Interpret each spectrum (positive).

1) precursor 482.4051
mz 83.0864 intens 5 C6H11+
mz 85.1019 intens 14 C6H13+
mz 87.0449 intens 6 C4H7O2+
mz 89.0603 intens 100
mz 133.0860 intens 52
mz 177.1128 intens 12
mz 271.2636 intens 8
mz 272.2971 intens 4
mz 283.1761 intens 12 C12H27O7+
mz 465.3785 intens 19
Result: Likely formula C25H52O7 ([M+NH4]+, ion C25H56NO7+). Class: Organooxygen compounds. RT 719 s.
Ranked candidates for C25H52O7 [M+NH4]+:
CCCCCCCCCCCCCOCCOCCOCCOCCOCCOCCO: 0.30
CC(C)CCCCCCCCCCOCCOCCOCCOCCOCCOCCO: 0.09
not listed: 0.61

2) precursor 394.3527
mz 85.1018 intens 12 C6H13+
mz 89.0603 intens 100
mz 90.9773 intens 5
mz 110.0715 intens 5
mz 133.0860 intens 39
mz 151.0972 intens 6 C6H15O4+
mz 177.1122 intens 8
mz 195.1227 intens 34 C8H19O5+
mz 353.1734 intens 10
mz 377.3259 intens 39
mz 394.3486 intens 7
Result: Likely formula C21H44O5 ([M+NH4]+, ion C21H48NO5+). Class: Organooxygen compounds. RT 713 s.
Ranked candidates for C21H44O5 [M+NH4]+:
2-[2-[2-(2-tridecoxyethoxy)ethoxy]ethoxy]ethanol, CCCCCCCCCCCCCOCCOCCOCCOCCO: 0.13
2-[2-[2-(2-tridecan-7-yloxyethoxy)ethoxy]ethoxy]ethanol, CCCCCCC(CCCCCC)OCCOCCOCCOCCO: 0.06
CCCCCCCCCCCC(C)OCCOCCOCCOCCO (in silico): 0.04
not listed: 0.77

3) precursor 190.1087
mz 80.0502 intens 16 C5H6N+
mz 81.0457 intens 7 C4H5N2+
mz 85.0403 intens 7
mz 95.0609 intens 4 C5H7N2+ loss of C4H5N3
mz 107.0608 intens 9 C6H7N2+ loss of C3H5N3
mz 108.0559 intens 15 C5H6N3+ loss of C4H6N2
mz 110.0717 intens 6 C5H8N3+ loss of C4H4N2
mz 111.0795 intens 5
mz 122.0715 intens 11 C6H8N3+ loss of C3H4N2
mz 124.0870 intens 16 C6H10N3+ loss of C3H2N2
mz 132.0560 intens 7 C7H6N3+ loss of C2H6N2
mz 147.0666 intens 4 C7H7N4+ loss of C2H5N
mz 148.0870 intens 18 C8H10N3+ loss of CH2N2
mz 149.0235 intens 39
mz 149.0821 intens 100 C7H9N4+ loss of C2H3N
mz 150.0904 intens 10
mz 163.0977 intens 11 C8H11N4+ loss of HCN
mz 167.0068 intens 5
mz 173.0822 intens 21 C9H9N4+ loss of NH3
mz 190.1092 intens 54 C9H12N5+ (precursor)
Result: The ion is C9H12N5+. RT 708 s.

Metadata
Source given for the study: environmental samples
MS platform: Q Exactive
Preparation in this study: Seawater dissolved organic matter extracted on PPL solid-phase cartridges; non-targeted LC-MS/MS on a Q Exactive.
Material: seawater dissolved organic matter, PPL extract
Extract: PPL solid-phase extraction
Setting: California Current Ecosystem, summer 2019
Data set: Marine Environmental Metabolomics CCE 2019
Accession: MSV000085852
